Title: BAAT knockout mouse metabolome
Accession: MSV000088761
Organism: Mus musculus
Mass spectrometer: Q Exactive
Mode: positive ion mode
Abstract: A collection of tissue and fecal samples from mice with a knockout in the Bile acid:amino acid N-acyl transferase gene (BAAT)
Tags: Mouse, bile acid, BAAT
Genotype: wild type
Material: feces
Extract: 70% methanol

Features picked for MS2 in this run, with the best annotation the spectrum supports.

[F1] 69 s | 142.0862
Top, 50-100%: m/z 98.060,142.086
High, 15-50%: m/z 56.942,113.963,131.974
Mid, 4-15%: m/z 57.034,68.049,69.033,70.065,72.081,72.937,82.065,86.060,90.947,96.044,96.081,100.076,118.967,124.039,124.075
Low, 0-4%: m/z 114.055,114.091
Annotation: The ion is C7H12NO2+.
Peaks:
m/z 57.034 C3H5O+
m/z 68.049 C4H6N+
m/z 69.033 C4H5O+
m/z 70.065 C4H8N+
m/z 72.081 C4H10N+
m/z 82.065 C5H8N+
m/z 86.060 C4H8NO+
m/z 96.044 C5H6NO+
m/z 96.081 C6H10N+
m/z 98.060 C5H8NO+
m/z 100.076 C5H10NO+
m/z 114.055 C5H8NO2+
m/z 114.091 C6H12NO+
m/z 124.075 C7H10NO+
m/z 142.086 precursor

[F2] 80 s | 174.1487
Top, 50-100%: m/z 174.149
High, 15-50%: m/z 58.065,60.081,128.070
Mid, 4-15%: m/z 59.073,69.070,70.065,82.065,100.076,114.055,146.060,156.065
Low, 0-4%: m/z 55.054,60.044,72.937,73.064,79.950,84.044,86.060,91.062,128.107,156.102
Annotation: The ion is C9H20NO2+.
Peaks:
m/z 55.054 C4H7+
m/z 58.065 C3H8N+
m/z 60.081 C3H10N+
m/z 69.070 C5H9+
m/z 70.065 C4H8N+
m/z 73.064 C4H9O+
m/z 82.065 C5H8N+
m/z 84.044 C4H6NO+
m/z 86.060 C4H8NO+
m/z 100.076 C5H10NO+
m/z 128.107 C7H14NO+
m/z 174.149 precursor

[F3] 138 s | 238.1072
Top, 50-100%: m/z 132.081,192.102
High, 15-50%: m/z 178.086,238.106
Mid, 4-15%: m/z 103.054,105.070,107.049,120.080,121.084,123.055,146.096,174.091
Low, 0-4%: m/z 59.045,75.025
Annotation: Likely formula C12H15NO4 ([M+H]+, ion C12H16NO4+).
Possible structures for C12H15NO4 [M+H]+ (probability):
2-[(2-methoxyacetyl)amino]-3-phenylpropanoic acid, COCC(=O)NC(Cc1ccccc1)C(=O)O, p=10%
2-(2-carboxyethylamino)-3-phenylpropanoic acid, O=C(O)CCNC(Cc1ccccc1)C(=O)O (in silico), p=5%
not listed, p=85%
Peaks:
m/z 103.054 C8H7+
m/z 105.070 C8H9+
m/z 107.049 C7H7O+
m/z 120.080 C8H10N+
m/z 132.081 C9H10N+
m/z 146.096 C10H12N+
m/z 174.091 C11H12NO+
m/z 178.086 C10H12NO2+
m/z 192.102 C11H14NO2+
m/z 238.106 precursor

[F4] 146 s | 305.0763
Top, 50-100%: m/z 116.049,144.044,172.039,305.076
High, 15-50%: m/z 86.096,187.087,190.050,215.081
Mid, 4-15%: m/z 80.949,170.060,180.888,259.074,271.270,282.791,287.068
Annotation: Likely formula C14H12N2O6 ([M+H]+, ion C14H13N2O6+). Likely class: Carboxylic acids and derivatives.
Possible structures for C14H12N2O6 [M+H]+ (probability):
2-(2-oxo-1,2-dihydroquinoline-4-carboxamido)succinic acid, O=C(O)CC(NC(=O)c1cc(O)nc2ccccc12)C(=O)O, p=16%
not listed, p=84%
Peaks:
m/z 116.049 C8H6N+
m/z 144.044 C9H6NO+
m/z 170.060 C11H8NO+
m/z 172.039 C10H6NO2+
m/z 187.087 C11H11N2O+
m/z 190.050 C10H8NO3+
m/z 215.081 C12H11N2O2+
m/z 305.076 precursor

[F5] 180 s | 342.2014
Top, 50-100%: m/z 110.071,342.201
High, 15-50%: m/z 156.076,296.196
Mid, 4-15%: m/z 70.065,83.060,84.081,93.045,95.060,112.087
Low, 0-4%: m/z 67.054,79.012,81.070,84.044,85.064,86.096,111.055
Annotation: Likely formula C16H27N3O5 ([M+H]+, ion C16H28N3O5+). Likely class: Carboxylic acids and derivatives.
Possible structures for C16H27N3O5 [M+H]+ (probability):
O=C(CC(O)CCCCCCCO)NC(Cc1cnc[nH]1)C(=O)O (in silico), p=16%
not listed, p=84%
Peaks:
m/z 70.065 C4H8N+
m/z 83.060 C4H7N2+
m/z 84.081 C5H10N+
m/z 93.045 C5H5N2+
m/z 95.060 C5H7N2+
m/z 110.071 C5H8N3+
m/z 112.087 C5H10N3+
m/z 156.076 C6H10N3O2+
m/z 296.196 C15H26N3O3+
m/z 342.201 precursor

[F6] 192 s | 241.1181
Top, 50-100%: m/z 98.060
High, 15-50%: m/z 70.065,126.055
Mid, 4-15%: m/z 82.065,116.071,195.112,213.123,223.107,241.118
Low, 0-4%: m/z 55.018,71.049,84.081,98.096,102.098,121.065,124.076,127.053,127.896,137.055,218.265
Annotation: Likely formula C11H16N2O4 ([M+H]+, ion C11H17N2O4+). Likely class: Carboxylic acids and derivatives.
Possible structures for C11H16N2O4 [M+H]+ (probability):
O=CN1CCCC1C(=O)N1CCCC1C(=O)O (in silico), p=17%
O=C(O)C1CCCN1C(=O)CN1CCCC1=O, p=3%
not listed, p=80%
Peaks:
m/z 70.065 C4H8N+
m/z 82.065 C5H8N+
m/z 98.060 C5H8NO+
m/z 116.071 C5H10NO2+
m/z 126.055 C6H8NO2+
m/z 195.112 C10H15N2O2+
m/z 213.123 C10H17N2O3+
m/z 223.107 C11H15N2O3+
m/z 241.118 precursor

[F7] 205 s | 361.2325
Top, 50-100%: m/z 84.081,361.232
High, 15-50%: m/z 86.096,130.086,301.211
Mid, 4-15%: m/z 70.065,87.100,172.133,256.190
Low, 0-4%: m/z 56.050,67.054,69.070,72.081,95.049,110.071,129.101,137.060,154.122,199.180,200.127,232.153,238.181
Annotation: Likely formula C17H32N2O6 ([M+H]+, ion C17H33N2O6+). Likely class: Carboxylic acids and derivatives.
Peaks:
m/z 70.065 C4H8N+
m/z 84.081 C5H10N+
m/z 86.096 C5H12N+
m/z 130.086 C6H12NO2+
m/z 172.133 C9H18NO2+
m/z 256.190 C14H26NO3+
m/z 301.211 C15H29N2O4+
m/z 361.232 precursor

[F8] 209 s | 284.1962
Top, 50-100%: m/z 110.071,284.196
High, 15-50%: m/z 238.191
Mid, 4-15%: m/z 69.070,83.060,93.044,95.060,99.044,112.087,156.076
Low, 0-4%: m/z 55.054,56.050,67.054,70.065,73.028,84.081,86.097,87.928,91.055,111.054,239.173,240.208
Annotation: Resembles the [M+H]+ spectrum of a known compound (CCCCCCCCC(=O)NC(Cc1c[nH]cn1)C(=O)O, m/z 296.1969); the precursor differs by -C. Ion C14H26N3O3+, neutral C14H25N3O3. The scaffold is a hypothesis.
Peaks:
m/z 55.054 C4H7+
m/z 56.050 C3H6N+
m/z 69.070 C5H9+
m/z 70.065 C4H8N+
m/z 83.060 C4H7N2+
m/z 84.081 C5H10N+
m/z 86.097 C5H12N+
m/z 93.044 C5H5N2+
m/z 95.060 C5H7N2+
m/z 110.071 C5H8N3+
m/z 111.054 C5H7N2O+
m/z 112.087 C5H10N3+
m/z 156.076 C6H10N3O2+
m/z 238.191 C13H24N3O+
m/z 240.208 C13H26N3O+
m/z 284.196 precursor

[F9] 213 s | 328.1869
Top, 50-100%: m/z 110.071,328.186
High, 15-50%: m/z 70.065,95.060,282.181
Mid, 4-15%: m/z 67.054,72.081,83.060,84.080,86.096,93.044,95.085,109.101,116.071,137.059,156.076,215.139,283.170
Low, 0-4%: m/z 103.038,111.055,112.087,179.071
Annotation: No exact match. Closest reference: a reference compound, CCCCCCCCC(=O)NC(Cc1c[nH]cn1)C(=O)O ([M+H]+ 296.1969), shifted by +31.9898 (+O2). So [M+H]+ of C15H25N3O5. Treat the relationship as a lead only.
Peaks:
m/z 70.065 C4H8N+
m/z 72.081 C4H10N+
m/z 83.060 C4H7N2+
m/z 84.080 C5H10N+
m/z 86.096 C5H12N+
m/z 93.044 C5H5N2+
m/z 95.060 C5H7N2+
m/z 103.038 C4H7O3+
m/z 110.071 C5H8N3+
m/z 111.055 C5H7N2O+
m/z 112.087 C5H10N3+
m/z 116.071 C5H10NO2+
m/z 156.076 C6H10N3O2+
m/z 282.181 C14H24N3O3+
m/z 328.186 precursor

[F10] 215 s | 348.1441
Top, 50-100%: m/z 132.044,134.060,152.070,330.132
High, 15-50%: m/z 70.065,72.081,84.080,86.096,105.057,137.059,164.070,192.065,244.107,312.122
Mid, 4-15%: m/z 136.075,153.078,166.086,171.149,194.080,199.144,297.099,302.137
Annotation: No annotation.

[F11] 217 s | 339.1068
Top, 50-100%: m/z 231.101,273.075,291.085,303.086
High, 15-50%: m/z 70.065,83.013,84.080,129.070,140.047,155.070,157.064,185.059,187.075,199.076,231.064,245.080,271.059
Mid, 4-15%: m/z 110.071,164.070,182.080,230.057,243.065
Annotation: Formula C16H18O8 ([M+H]+), rings plus double bonds: 8. No structure assigned.
Peaks:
m/z 83.013 C4H3O2+
m/z 129.070 C10H9+
m/z 140.047 C7H8O3+•
m/z 155.070 C8H11O3+
m/z 157.064 C11H9O+
m/z 185.059 C12H9O2+
m/z 187.075 C12H11O2+
m/z 199.076 C13H11O2+
m/z 230.057 C13H10O4+•
m/z 231.064 C13H11O4+
m/z 231.101 C14H15O3+
m/z 243.065 C14H11O4+
m/z 245.080 C14H13O4+
m/z 271.059 C15H11O5+
m/z 273.075 C15H13O5+
m/z 291.085 C15H15O6+
m/z 303.086 C16H15O6+

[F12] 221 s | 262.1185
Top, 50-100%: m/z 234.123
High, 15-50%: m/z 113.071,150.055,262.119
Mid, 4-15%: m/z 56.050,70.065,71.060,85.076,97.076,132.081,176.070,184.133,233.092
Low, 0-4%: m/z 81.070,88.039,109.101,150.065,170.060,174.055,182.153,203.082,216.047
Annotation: Likely formula C13H15N3O3 ([M+H]+, ion C13H16N3O3+). Likely class: Azolidines.
Peaks:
m/z 56.050 C3H6N+
m/z 70.065 C4H8N+
m/z 71.060 C3H7N2+
m/z 85.076 C4H9N2+
m/z 97.076 C5H9N2+
m/z 113.071 C5H9N2O+
m/z 132.081 C9H10N+
m/z 150.055 C8H8NO2+
m/z 176.070 C10H10NO2+
m/z 233.092 C12H13N2O3+
m/z 234.123 C12H16N3O2+
m/z 262.119 precursor
